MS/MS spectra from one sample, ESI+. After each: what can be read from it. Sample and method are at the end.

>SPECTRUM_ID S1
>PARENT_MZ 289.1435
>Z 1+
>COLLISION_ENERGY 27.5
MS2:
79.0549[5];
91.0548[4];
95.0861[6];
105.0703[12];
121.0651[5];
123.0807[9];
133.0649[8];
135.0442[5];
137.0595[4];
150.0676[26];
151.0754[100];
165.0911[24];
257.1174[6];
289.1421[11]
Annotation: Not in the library, but it fragments like Combretastatin B2 (COc1ccc(CCc2cc(O)c(OC)c(OC)c2)cc1O) offset by -15.9949 = -O. So [M+H]+ of C17H20O4. Suggests one oxygen fewer (a deoxy form). The formula is firmer than the structure. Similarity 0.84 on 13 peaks.
Peaks: m/z 79.0549 C6H7+ | m/z 91.0548 C7H7+ | m/z 105.0703 C8H9+ | m/z 121.0651 C8H9O+ | m/z 133.0649 C9H9O+ | m/z 135.0442 C8H7O2+ | m/z 137.0595 C8H9O2+ | m/z 150.0676 C9H10O2+• | m/z 151.0754 C9H11O2+ | m/z 165.0911 C10H13O2+ | m/z 289.1421 precursor

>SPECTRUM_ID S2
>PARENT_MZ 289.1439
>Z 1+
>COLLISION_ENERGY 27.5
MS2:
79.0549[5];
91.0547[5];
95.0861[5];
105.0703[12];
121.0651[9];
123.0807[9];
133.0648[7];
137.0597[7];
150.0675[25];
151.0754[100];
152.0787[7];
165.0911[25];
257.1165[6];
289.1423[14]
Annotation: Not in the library, but it fragments like Combretastatin B2 (COc1ccc(CCc2cc(O)c(OC)c(OC)c2)cc1O) offset by -15.9949 = -O. Likely C17H20O4, observed as [M+H]+. Reads as one oxygen fewer (a deoxy form). The link is tentative. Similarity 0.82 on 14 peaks.
Peaks: m/z 79.0549 C6H7+ | m/z 91.0547 C7H7+ | m/z 105.0703 C8H9+ | m/z 121.0651 C8H9O+ | m/z 133.0648 C9H9O+ | m/z 137.0597 C8H9O2+ | m/z 150.0675 C9H10O2+• | m/z 151.0754 C9H11O2+ | m/z 165.0911 C10H13O2+ | m/z 289.1423 precursor

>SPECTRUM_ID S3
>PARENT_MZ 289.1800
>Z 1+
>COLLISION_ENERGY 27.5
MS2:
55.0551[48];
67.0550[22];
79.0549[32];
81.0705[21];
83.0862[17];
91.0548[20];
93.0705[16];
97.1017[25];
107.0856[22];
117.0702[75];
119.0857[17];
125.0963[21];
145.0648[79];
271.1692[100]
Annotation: Ion formula C18H25O3+; adduct and structure open. (p = 1.00).
Peaks: m/z 55.0551 C4H7+ | m/z 67.0550 C5H7+ | m/z 79.0549 C6H7+ | m/z 81.0705 C6H9+ | m/z 83.0862 C6H11+ | m/z 91.0548 C7H7+ | m/z 93.0705 C7H9+ | m/z 97.1017 C7H13+ | m/z 107.0856 C8H11+ | m/z 117.0702 C9H9+ | m/z 119.0857 C9H11+ | m/z 125.0963 C8H13O+ | m/z 145.0648 C10H9O+ | m/z 271.1692 C18H23O2+

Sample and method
Organism listed for the study: Stemona japonica
Mass spectrometer: Q Exactive
Title: Reference metabolome of Stemona japonica, several tissues, redundant spectra removed
